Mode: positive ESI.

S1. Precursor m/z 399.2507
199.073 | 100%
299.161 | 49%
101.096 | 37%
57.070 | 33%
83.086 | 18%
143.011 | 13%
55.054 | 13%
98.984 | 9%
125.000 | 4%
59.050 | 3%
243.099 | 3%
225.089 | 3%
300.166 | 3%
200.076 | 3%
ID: Tri(butoxyethyl)phosphate, CCCCOCCOP(=O)(OCCOCCCC)OCCOCCCC; C18H39O7P, [M+H]+. No standard was run. Likely class: Organic phosphoric acids and derivatives. (p = 0.97). Observed at 14.7 min.
Possible structures for C18H39O7P [M+H]+ (probability): Tri(butoxyethyl)phosphate, CCCCOCCOP(=O)(OCCOCCCC)OCCOCCCC (97%); none of these (3%)

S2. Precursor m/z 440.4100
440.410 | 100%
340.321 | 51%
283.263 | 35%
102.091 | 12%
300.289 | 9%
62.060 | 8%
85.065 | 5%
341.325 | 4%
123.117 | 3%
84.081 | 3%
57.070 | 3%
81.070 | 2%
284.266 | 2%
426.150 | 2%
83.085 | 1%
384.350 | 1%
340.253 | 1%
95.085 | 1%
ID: Likely formula C27H53NO3 ([M+H]+, ion C27H54NO3+). Likely class: Fatty Acyls. (p = 0.98). Observed at 14.8 min.
Possible structures for C27H53NO3 [M+H]+ (probability): CCCCCCCCCCCCCCCC(=O)OCCN1C(C)(C)CC(O)CC1(C)C (in silico) (20%); none of these (80%)

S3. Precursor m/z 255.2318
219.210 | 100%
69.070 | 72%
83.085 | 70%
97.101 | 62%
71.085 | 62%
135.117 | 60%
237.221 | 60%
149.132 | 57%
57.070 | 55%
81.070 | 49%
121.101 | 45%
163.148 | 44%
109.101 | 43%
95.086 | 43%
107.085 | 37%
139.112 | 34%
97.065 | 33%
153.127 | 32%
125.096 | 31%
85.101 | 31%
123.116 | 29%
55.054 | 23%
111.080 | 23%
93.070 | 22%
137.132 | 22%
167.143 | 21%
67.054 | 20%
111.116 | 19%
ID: The ion is C16H31O2+. Likely class: Fatty Acyls. (p = 1.00). Observed at 14.6 min.

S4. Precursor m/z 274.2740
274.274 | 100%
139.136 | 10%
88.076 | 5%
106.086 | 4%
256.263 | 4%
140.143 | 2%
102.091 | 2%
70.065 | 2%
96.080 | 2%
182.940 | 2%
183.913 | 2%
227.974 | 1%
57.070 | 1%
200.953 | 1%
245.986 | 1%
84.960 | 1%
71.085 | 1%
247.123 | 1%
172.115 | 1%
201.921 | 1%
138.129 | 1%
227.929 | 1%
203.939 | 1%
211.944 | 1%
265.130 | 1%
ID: The ion is C16H36NO2+. (p = 1.00). Observed at 14.5 min.

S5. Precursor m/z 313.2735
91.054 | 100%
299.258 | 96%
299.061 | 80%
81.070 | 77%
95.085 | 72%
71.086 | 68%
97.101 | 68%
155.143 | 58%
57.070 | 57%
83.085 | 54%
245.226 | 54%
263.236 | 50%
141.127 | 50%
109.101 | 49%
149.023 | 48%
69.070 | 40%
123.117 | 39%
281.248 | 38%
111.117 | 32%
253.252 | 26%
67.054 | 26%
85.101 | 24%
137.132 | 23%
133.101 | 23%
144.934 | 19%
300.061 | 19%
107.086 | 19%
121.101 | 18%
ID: Likely formula C19H36O3 ([M+H]+, ion C19H37O3+). (p = 0.90). Observed at 14.5 min.

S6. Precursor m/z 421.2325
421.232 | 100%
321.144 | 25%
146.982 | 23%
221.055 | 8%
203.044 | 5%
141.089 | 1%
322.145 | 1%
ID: Likely formula C18H39O7P ([M+Na]+, ion C18H39NaO7P+). Likely class: Organic phosphoric acids and derivatives. (p = 1.00). Observed at 14.7 min.
Possible structures for C18H39O7P [M+Na]+ (probability): Tri(butoxyethyl)phosphate, CCCCOCCOP(=O)(OCCOCCCC)OCCOCCCC (17%); none of these (83%)

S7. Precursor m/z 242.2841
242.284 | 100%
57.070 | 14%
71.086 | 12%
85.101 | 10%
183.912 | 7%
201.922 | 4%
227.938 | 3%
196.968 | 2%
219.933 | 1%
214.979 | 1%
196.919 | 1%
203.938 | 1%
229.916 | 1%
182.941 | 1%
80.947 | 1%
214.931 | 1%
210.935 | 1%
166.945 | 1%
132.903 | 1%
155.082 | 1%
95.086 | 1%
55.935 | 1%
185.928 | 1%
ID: The ion is C16H36N+. (p = 1.00). Observed at 14.5 min.

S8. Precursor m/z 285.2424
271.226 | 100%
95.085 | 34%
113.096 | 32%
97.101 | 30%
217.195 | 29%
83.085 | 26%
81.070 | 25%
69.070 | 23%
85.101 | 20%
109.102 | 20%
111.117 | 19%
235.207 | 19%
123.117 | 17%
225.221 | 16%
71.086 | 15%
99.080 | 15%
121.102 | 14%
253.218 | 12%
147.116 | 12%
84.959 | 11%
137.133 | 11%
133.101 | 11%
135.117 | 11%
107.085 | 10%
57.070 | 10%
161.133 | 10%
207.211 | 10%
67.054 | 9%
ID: Likely formula C17H32O3 ([M+H]+, ion C17H33O3+). (p = 0.91). Observed at 14.5 min.
Possible structures for C17H32O3 [M+H]+ (probability): methyl 12-oxohexadecanoate, CCCCC(=O)CCCCCCCCCCC(=O)OC (10%); methyl 11-oxohexadecanoate, CCCCCC(=O)CCCCCCCCCC(=O)OC (3%); none of these (87%)

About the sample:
Sample origin: Mus musculus
Mass spectrometer: Q Exactive HF
Material: pancreatic islets
Data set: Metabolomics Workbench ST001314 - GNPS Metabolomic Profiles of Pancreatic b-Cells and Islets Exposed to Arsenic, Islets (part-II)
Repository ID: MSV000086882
